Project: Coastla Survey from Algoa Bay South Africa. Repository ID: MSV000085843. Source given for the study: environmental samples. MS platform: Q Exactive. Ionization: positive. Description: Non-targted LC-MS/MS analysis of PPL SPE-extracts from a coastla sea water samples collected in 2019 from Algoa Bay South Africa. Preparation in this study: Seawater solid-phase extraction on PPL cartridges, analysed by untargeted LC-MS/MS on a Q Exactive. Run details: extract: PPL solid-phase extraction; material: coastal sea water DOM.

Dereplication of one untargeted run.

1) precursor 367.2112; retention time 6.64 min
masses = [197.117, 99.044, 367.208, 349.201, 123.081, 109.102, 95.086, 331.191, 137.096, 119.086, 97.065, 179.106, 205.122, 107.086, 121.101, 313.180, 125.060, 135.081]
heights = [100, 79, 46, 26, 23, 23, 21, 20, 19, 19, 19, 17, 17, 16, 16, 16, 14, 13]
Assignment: The ion is C20H31O6+.
Peaks:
- m/z 95.086 C7H11+
- m/z 97.065 C6H9O+
- m/z 99.044 C5H7O2+
- m/z 107.086 C8H11+
- m/z 109.102 C8H13+
- m/z 119.086 C9H11+
- m/z 121.101 C9H13+
- m/z 123.081 C8H11O+
- m/z 125.060 C7H9O2+
- m/z 137.096 C9H13O+
- m/z 179.106 C11H15O2+
- m/z 197.117 C11H17O3+
- m/z 205.122 C13H17O2+
- m/z 313.180 C20H25O3+
- m/z 331.191 C20H27O4+

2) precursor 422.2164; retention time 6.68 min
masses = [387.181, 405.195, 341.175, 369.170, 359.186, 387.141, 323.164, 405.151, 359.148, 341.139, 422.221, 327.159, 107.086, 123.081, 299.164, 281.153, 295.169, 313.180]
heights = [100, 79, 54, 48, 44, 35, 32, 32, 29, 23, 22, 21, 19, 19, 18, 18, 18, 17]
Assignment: Likely formula C22H28O7 ([M+NH4]+, ion C22H32NO7+).
Peaks:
- m/z 107.086 C8H11+
- m/z 123.081 C8H11O+
- m/z 295.169 C20H23O2+
- m/z 299.164 C19H23O3+
- m/z 313.180 C20H25O3+
- m/z 323.164 C21H23O3+
- m/z 327.159 C20H23O4+
- m/z 341.139 C20H21O5+
- m/z 341.175 C21H25O4+
- m/z 359.186 C21H27O5+
- m/z 369.170 C22H25O5+
- m/z 387.181 C22H27O6+
- m/z 422.221 C22H32NO7+ precursor

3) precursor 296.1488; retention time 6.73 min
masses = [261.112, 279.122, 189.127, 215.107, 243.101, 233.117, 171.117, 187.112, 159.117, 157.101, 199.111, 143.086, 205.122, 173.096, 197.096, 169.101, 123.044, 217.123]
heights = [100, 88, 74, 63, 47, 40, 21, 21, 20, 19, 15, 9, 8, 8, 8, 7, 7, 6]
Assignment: Likely formula C15H18O5 ([M+NH4]+, ion C15H22NO5+).
Peaks:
- m/z 123.044 C7H7O2+
- m/z 143.086 C11H11+
- m/z 157.101 C12H13+
- m/z 159.117 C12H15+
- m/z 169.101 C13H13+
- m/z 171.117 C13H15+
- m/z 173.096 C12H13O+
- m/z 187.112 C13H15O+
- m/z 189.127 C13H17O+
- m/z 197.096 C14H13O+
- m/z 199.111 C14H15O+
- m/z 205.122 C13H17O2+
- m/z 215.107 C14H15O2+
- m/z 217.123 C14H17O2+
- m/z 233.117 C14H17O3+
- m/z 243.101 C15H15O3+
- m/z 261.112 C15H17O4+
- m/z 279.122 C15H19O5+

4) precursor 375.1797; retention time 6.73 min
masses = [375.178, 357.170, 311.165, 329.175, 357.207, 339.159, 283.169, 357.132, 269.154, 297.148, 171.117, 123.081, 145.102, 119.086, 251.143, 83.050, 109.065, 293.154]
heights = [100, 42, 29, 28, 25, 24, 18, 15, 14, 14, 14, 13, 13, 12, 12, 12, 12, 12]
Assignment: No confident match or formula.

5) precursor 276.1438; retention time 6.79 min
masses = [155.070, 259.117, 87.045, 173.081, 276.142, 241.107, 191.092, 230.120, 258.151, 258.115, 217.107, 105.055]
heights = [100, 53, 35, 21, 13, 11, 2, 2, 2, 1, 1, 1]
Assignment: The ion is C12H22NO6+.
Peaks:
- m/z 87.045 C4H7O2+
- m/z 155.070 C8H11O3+
- m/z 173.081 C8H13O4+
- m/z 241.107 C12H17O5+
- m/z 259.117 C12H19O6+
- m/z 276.142 C12H22NO6+ precursor

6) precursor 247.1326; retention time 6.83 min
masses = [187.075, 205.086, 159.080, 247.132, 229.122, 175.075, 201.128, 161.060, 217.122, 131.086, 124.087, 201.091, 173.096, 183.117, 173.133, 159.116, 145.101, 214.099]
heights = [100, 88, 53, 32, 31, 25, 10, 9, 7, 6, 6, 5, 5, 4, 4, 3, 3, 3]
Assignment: The ion is C15H19O3+.
Peaks:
- m/z 131.086 C10H11+
- m/z 159.080 C11H11O+
- m/z 161.060 C10H9O2+
- m/z 173.096 C12H13O+
- m/z 175.075 C11H11O2+
- m/z 187.075 C12H11O2+
- m/z 201.091 C13H13O2+
- m/z 201.128 C14H17O+
- m/z 205.086 C12H13O3+
- m/z 217.122 C14H17O2+
- m/z 229.122 C15H17O2+
- m/z 247.132 C15H19O3+ precursor

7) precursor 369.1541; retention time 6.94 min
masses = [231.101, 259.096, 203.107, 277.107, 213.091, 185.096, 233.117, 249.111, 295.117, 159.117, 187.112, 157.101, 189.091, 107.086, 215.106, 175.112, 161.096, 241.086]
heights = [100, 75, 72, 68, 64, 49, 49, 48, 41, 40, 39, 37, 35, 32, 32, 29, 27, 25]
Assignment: Likely formula C18H24O8 ([M+H]+, ion C18H25O8+).
Peaks:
- m/z 107.086 C8H11+
- m/z 157.101 C12H13+
- m/z 159.117 C12H15+
- m/z 161.096 C11H13O+
- m/z 175.112 C12H15O+
- m/z 185.096 C13H13O+
- m/z 187.112 C13H15O+
- m/z 189.091 C12H13O2+
- m/z 203.107 C13H15O2+
- m/z 215.106 C14H15O2+
- m/z 231.101 C14H15O3+
- m/z 233.117 C14H17O3+
- m/z 241.086 C15H13O3+
- m/z 259.096 C15H15O4+

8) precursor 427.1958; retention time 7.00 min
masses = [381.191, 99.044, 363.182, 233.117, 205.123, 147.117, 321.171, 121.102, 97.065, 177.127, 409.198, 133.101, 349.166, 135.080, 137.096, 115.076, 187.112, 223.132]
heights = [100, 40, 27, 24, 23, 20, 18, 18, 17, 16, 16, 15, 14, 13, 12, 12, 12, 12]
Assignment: Tentative composition C21H31O9+.
Peaks:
- m/z 97.065 C6H9O+
- m/z 99.044 C5H7O2+
- m/z 115.076 C6H11O2+
- m/z 121.102 C9H13+
- m/z 137.096 C9H13O+
- m/z 147.117 C11H15+
- m/z 177.127 C12H17O+
- m/z 187.112 C13H15O+
- m/z 205.123 C13H17O2+
- m/z 233.117 C14H17O3+
- m/z 321.171 C18H25O5+
- m/z 349.166 C19H25O6+
- m/z 363.182 C20H27O6+
- m/z 381.191 C20H29O7+

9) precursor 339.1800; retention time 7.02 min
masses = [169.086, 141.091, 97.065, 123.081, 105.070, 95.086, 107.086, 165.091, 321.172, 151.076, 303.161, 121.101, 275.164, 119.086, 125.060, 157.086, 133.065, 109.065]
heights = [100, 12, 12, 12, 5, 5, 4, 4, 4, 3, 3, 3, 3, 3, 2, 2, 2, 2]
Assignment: Likely formula C18H26O6 ([M+H]+, ion C18H27O6+).
Peaks:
- m/z 95.086 C7H11+
- m/z 97.065 C6H9O+
- m/z 105.070 C8H9+
- m/z 123.081 C8H11O+
- m/z 141.091 C8H13O2+
- m/z 169.086 C9H13O3+

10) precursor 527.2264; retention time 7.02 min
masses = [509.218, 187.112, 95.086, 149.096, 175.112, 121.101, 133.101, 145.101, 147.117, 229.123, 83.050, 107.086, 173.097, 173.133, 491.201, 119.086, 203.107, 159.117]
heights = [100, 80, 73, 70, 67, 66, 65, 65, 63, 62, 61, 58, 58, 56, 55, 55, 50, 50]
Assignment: No confident match or formula.

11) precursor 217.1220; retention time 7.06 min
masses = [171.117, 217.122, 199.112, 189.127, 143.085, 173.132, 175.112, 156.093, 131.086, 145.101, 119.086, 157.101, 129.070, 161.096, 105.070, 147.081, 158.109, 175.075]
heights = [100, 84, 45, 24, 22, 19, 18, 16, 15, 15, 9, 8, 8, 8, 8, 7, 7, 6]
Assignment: The ion is C14H17O2+.
Peaks:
- m/z 105.070 C8H9+
- m/z 119.086 C9H11+
- m/z 129.070 C10H9+
- m/z 131.086 C10H11+
- m/z 143.085 C11H11+
- m/z 147.081 C10H11O+
- m/z 156.093 C12H12+•
- m/z 157.101 C12H13+
- m/z 161.096 C11H13O+
- m/z 171.117 C13H15+
- m/z 173.132 C13H17+
- m/z 175.075 C11H11O2+
- m/z 175.112 C12H15O+
- m/z 189.127 C13H17O+
- m/z 199.112 C14H15O+
- m/z 217.122 C14H17O2+ precursor

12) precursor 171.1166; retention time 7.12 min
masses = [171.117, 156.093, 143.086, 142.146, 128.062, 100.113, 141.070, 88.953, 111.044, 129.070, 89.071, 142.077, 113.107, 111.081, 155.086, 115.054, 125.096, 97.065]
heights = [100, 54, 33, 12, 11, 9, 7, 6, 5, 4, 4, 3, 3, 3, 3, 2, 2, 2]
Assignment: The ion is C13H15+.
Peaks:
- m/z 115.054 C9H7+
- m/z 128.062 C10H8+•
- m/z 129.070 C10H9+
- m/z 141.070 C11H9+
- m/z 143.086 C11H11+
- m/z 155.086 C12H11+
- m/z 156.093 C12H12+•
- m/z 171.117 C13H15+ precursor

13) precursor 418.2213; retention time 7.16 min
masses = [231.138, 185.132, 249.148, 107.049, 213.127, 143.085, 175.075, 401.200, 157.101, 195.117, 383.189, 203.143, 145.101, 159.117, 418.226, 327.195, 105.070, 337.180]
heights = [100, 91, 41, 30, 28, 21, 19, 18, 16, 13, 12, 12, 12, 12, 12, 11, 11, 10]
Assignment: Likely formula C23H28O6 ([M+NH4]+, ion C23H32NO6+).
Peaks:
- m/z 105.070 C8H9+
- m/z 107.049 C7H7O+
- m/z 143.085 C11H11+
- m/z 157.101 C12H13+
- m/z 159.117 C12H15+
- m/z 175.075 C11H11O2+
- m/z 185.132 C14H17+
- m/z 195.117 C15H15+
- m/z 203.143 C14H19O+
- m/z 213.127 C15H17O+
- m/z 231.138 C15H19O2+
- m/z 337.180 C22H25O3+
- m/z 418.226 C23H32NO6+ precursor

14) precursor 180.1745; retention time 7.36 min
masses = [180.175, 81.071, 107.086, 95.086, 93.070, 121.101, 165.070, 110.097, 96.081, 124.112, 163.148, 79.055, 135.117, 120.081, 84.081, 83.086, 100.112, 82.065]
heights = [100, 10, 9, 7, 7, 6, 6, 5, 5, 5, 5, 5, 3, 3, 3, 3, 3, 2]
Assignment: The ion is C12H22N+. May be an in-source fragment.
Peaks:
- m/z 79.055 C6H7+
- m/z 81.071 C6H9+
- m/z 82.065 C5H8N+
- m/z 83.086 C6H11+
- m/z 84.081 C5H10N+
- m/z 93.070 C7H9+
- m/z 95.086 C7H11+
- m/z 96.081 C6H10N+
- m/z 100.112 C6H14N+
- m/z 107.086 C8H11+
- m/z 110.097 C7H12N+
- m/z 121.101 C9H13+
- m/z 124.112 C8H14N+
- m/z 135.117 C10H15+
- m/z 163.148 C12H19+
- m/z 180.175 C12H22N+ precursor

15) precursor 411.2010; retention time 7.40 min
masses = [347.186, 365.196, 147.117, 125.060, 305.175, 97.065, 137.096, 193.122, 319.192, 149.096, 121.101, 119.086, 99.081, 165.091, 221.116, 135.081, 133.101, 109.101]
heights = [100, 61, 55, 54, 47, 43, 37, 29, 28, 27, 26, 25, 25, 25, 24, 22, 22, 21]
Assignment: Tentative composition C21H31O8+.
Peaks:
- m/z 97.065 C6H9O+
- m/z 99.081 C6H11O+
- m/z 109.101 C8H13+
- m/z 119.086 C9H11+
- m/z 121.101 C9H13+
- m/z 125.060 C7H9O2+
- m/z 137.096 C9H13O+
- m/z 147.117 C11H15+
- m/z 149.096 C10H13O+
- m/z 165.091 C10H13O2+
- m/z 305.175 C18H25O4+
- m/z 319.192 C19H27O4+
- m/z 347.186 C20H27O5+
- m/z 365.196 C20H29O6+

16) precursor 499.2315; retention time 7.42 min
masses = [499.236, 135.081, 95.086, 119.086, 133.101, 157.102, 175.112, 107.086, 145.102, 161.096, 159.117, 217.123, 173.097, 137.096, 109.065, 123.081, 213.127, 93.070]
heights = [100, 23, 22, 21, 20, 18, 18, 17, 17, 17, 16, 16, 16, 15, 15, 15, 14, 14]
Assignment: Tentative composition C28H35O8+.
Peaks:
- m/z 93.070 C7H9+
- m/z 95.086 C7H11+
- m/z 107.086 C8H11+
- m/z 109.065 C7H9O+
- m/z 119.086 C9H11+
- m/z 123.081 C8H11O+
- m/z 137.096 C9H13O+
- m/z 157.102 C12H13+
- m/z 159.117 C12H15+
- m/z 161.096 C11H13O+
- m/z 173.097 C12H13O+
- m/z 175.112 C12H15O+
- m/z 213.127 C15H17O+
- m/z 217.123 C14H17O2+
- m/z 499.236 C28H35O8+ precursor

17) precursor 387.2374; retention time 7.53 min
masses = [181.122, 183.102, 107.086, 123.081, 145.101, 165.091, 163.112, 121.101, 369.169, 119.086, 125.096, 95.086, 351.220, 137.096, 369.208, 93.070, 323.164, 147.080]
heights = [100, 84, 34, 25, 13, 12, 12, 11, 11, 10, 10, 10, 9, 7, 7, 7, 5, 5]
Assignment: Likely formula C20H34O7 ([M+H]+, ion C20H35O7+).
Peaks:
- m/z 93.070 C7H9+
- m/z 95.086 C7H11+
- m/z 107.086 C8H11+
- m/z 119.086 C9H11+
- m/z 121.101 C9H13+
- m/z 123.081 C8H11O+
- m/z 125.096 C8H13O+
- m/z 137.096 C9H13O+
- m/z 147.080 C10H11O+
- m/z 163.112 C11H15O+
- m/z 165.091 C10H13O2+
- m/z 181.122 C11H17O2+
- m/z 183.102 C10H15O3+

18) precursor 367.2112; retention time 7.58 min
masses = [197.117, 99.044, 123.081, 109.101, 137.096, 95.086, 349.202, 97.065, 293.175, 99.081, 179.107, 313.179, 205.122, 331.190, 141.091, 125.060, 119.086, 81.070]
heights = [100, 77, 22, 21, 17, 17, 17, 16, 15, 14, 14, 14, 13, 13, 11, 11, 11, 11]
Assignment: The ion is C20H31O6+.
Peaks:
- m/z 81.070 C6H9+
- m/z 95.086 C7H11+
- m/z 97.065 C6H9O+
- m/z 99.044 C5H7O2+
- m/z 99.081 C6H11O+
- m/z 109.101 C8H13+
- m/z 119.086 C9H11+
- m/z 123.081 C8H11O+
- m/z 125.060 C7H9O2+
- m/z 137.096 C9H13O+
- m/z 141.091 C8H13O2+
- m/z 179.107 C11H15O2+
- m/z 197.117 C11H17O3+
- m/z 205.122 C13H17O2+
- m/z 293.175 C17H25O4+
- m/z 349.202 C20H29O5+

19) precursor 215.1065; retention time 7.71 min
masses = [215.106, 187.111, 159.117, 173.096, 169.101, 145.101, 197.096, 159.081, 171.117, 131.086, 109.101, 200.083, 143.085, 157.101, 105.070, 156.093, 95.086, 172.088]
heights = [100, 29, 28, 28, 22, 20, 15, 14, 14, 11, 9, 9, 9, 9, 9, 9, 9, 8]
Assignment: The ion is C14H15O2+.
Peaks:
- m/z 95.086 C7H11+
- m/z 105.070 C8H9+
- m/z 131.086 C10H11+
- m/z 143.085 C11H11+
- m/z 156.093 C12H12+•
- m/z 157.101 C12H13+
- m/z 159.081 C11H11O+
- m/z 159.117 C12H15+
- m/z 169.101 C13H13+
- m/z 171.117 C13H15+
- m/z 172.088 C12H12O+•
- m/z 173.096 C12H13O+
- m/z 187.111 C13H15O+
- m/z 197.096 C14H13O+
- m/z 200.083 C13H12O2+•
- m/z 215.106 C14H15O2+ precursor

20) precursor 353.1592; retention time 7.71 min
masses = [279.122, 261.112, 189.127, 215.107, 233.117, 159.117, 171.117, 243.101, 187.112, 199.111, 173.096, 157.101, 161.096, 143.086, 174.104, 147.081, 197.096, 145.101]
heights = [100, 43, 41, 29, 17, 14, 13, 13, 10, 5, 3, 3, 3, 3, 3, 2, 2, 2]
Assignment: Likely formula C18H24O7 ([M+H]+, ion C18H25O7+).
Peaks:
- m/z 159.117 C12H15+
- m/z 171.117 C13H15+
- m/z 187.112 C13H15O+
- m/z 189.127 C13H17O+
- m/z 199.111 C14H15O+
- m/z 215.107 C14H15O2+
- m/z 233.117 C14H17O3+
- m/z 243.101 C15H15O3+
- m/z 261.112 C15H17O4+
- m/z 279.122 C15H19O5+

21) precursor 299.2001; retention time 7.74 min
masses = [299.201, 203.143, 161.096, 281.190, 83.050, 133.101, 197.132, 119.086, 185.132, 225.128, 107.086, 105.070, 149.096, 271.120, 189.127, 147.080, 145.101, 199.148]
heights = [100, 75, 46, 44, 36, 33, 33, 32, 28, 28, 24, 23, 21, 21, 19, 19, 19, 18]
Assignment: The ion is C20H27O2+.
Peaks:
- m/z 83.050 C5H7O+
- m/z 105.070 C8H9+
- m/z 107.086 C8H11+
- m/z 119.086 C9H11+
- m/z 147.080 C10H11O+
- m/z 149.096 C10H13O+
- m/z 161.096 C11H13O+
- m/z 185.132 C14H17+
- m/z 189.127 C13H17O+
- m/z 197.132 C15H17+
- m/z 199.148 C15H19+
- m/z 203.143 C14H19O+
- m/z 225.128 C16H17O+
- m/z 281.190 C20H25O+
- m/z 299.201 C20H27O2+ precursor

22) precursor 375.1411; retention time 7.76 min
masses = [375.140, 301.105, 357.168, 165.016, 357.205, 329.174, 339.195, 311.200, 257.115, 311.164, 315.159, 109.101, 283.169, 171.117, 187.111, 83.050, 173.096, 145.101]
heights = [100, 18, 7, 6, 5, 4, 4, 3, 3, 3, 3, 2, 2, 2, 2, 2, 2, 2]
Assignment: Likely formula C18H24O7 ([M+Na]+, ion C18H24NaO7+).
Peaks:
- m/z 83.050 C5H7O+
- m/z 109.101 C8H13+
- m/z 165.016 C6H6NaO4+
- m/z 171.117 C13H15+
- m/z 173.096 C12H13O+
- m/z 187.111 C13H15O+
- m/z 257.115 C14H18NaO3+
- m/z 301.105 C15H18NaO5+
- m/z 375.140 C18H24NaO7+ precursor

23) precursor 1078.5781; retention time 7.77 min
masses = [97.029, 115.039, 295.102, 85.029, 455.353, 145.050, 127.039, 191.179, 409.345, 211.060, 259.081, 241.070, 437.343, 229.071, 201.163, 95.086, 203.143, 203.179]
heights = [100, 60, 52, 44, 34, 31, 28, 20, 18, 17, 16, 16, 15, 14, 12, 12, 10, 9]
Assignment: Likely formula C52H84O22 ([M+NH4]+, ion C52H88NO22+).
Peaks:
- m/z 85.029 C4H5O2+
- m/z 95.086 C7H11+
- m/z 97.029 C5H5O2+
- m/z 115.039 C5H7O3+
- m/z 127.039 C6H7O3+
- m/z 145.050 C6H9O4+
- m/z 191.179 C14H23+
- m/z 201.163 C15H21+
- m/z 203.143 C14H19O+
- m/z 203.179 C15H23+
- m/z 211.060 C10H11O5+
- m/z 229.071 C10H13O6+
- m/z 437.343 C30H45O2+
- m/z 455.353 C30H47O3+

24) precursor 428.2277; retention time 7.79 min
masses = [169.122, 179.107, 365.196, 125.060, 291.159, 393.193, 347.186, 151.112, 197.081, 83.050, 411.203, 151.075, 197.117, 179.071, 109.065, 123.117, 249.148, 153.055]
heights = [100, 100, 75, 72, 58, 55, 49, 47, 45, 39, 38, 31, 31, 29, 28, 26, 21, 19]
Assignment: Likely formula C21H30O8 ([M+NH4]+, ion C21H34NO8+).
Peaks:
- m/z 83.050 C5H7O+
- m/z 109.065 C7H9O+
- m/z 123.117 C9H15+
- m/z 125.060 C7H9O2+
- m/z 151.075 C9H11O2+
- m/z 151.112 C10H15O+
- m/z 153.055 C8H9O3+
- m/z 169.122 C10H17O2+
- m/z 179.071 C10H11O3+
- m/z 179.107 C11H15O2+
- m/z 197.081 C10H13O4+
- m/z 197.117 C11H17O3+
- m/z 249.148 C15H21O3+
- m/z 291.159 C17H23O4+
- m/z 347.186 C20H27O5+
- m/z 365.196 C20H29O6+
- m/z 411.203 C21H31O8+

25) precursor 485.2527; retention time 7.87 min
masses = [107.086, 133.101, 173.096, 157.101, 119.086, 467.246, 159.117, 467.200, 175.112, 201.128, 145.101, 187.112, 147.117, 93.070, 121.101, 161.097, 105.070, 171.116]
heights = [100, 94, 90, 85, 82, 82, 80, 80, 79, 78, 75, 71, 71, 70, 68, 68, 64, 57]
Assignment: The ion is C28H37O7+.
Peaks:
- m/z 93.070 C7H9+
- m/z 105.070 C8H9+
- m/z 107.086 C8H11+
- m/z 119.086 C9H11+
- m/z 121.101 C9H13+
- m/z 147.117 C11H15+
- m/z 157.101 C12H13+
- m/z 159.117 C12H15+
- m/z 161.097 C11H13O+
- m/z 173.096 C12H13O+
- m/z 175.112 C12H15O+
- m/z 187.112 C13H15O+
- m/z 201.128 C14H17O+

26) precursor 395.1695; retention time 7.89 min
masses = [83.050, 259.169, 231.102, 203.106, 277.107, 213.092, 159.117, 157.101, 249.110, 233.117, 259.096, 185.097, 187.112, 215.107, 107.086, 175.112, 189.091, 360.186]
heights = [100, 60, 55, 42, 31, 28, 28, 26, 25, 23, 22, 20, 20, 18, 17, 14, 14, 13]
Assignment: Likely formula C20H26O8 ([M+H]+, ion C20H27O8+).
Peaks:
- m/z 83.050 C5H7O+
- m/z 107.086 C8H11+
- m/z 157.101 C12H13+
- m/z 159.117 C12H15+
- m/z 175.112 C12H15O+
- m/z 185.097 C13H13O+
- m/z 187.112 C13H15O+
- m/z 189.091 C12H13O2+
- m/z 203.106 C13H15O2+
- m/z 213.092 C14H13O2+
- m/z 215.107 C14H15O2+
- m/z 231.102 C14H15O3+
- m/z 233.117 C14H17O3+
- m/z 259.096 C15H15O4+
- m/z 259.169 C17H23O2+
- m/z 277.107 C15H17O5+

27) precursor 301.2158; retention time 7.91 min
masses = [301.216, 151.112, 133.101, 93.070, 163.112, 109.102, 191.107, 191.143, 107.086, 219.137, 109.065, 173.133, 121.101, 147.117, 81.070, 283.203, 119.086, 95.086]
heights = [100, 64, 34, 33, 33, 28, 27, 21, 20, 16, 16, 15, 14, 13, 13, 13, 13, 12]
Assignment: The ion is C20H29O2+.
Peaks:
- m/z 81.070 C6H9+
- m/z 93.070 C7H9+
- m/z 95.086 C7H11+
- m/z 107.086 C8H11+
- m/z 109.065 C7H9O+
- m/z 109.102 C8H13+
- m/z 119.086 C9H11+
- m/z 121.101 C9H13+
- m/z 147.117 C11H15+
- m/z 151.112 C10H15O+
- m/z 163.112 C11H15O+
- m/z 173.133 C13H17+
- m/z 191.107 C12H15O2+
- m/z 191.143 C13H19O+
- m/z 301.216 C20H29O2+ precursor

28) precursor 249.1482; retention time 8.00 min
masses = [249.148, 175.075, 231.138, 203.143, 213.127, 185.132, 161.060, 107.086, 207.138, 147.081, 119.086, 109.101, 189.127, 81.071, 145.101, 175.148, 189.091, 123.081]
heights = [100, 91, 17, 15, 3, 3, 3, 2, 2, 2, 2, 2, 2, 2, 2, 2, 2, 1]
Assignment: Level 3: related to the [M+H]+ ion of 5-Methylmellein, Cc1ccc(O)c2c1CC(C)OC2=O, with +C4H8 (+56.0626 Da). That gives C15H20O3 ([M+H]+). The formula is firmer than the structure.
Peaks:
- m/z 119.086 C9H11+
- m/z 123.081 C8H11O+
- m/z 147.081 C10H11O+
- m/z 175.075 C11H11O2+
- m/z 175.148 C13H19+
- m/z 185.132 C14H17+
- m/z 203.143 C14H19O+
- m/z 231.138 C15H19O2+
- m/z 249.148 C15H21O3+ precursor

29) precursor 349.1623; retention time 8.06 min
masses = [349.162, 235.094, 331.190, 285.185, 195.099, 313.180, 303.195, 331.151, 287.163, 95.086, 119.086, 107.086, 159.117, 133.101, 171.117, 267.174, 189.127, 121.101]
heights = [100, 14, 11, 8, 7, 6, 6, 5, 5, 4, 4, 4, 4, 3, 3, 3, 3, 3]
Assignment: Likely formula C17H26O6 ([M+Na]+, ion C17H26NaO6+).
Peaks:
- m/z 95.086 C7H11+
- m/z 107.086 C8H11+
- m/z 119.086 C9H11+
- m/z 121.101 C9H13+
- m/z 159.117 C12H15+
- m/z 171.117 C13H15+
- m/z 189.127 C13H17O+
- m/z 195.099 C9H16NaO3+
- m/z 235.094 C11H16NaO4+
- m/z 287.163 C16H24NaO3+
- m/z 349.162 C17H26NaO6+ precursor
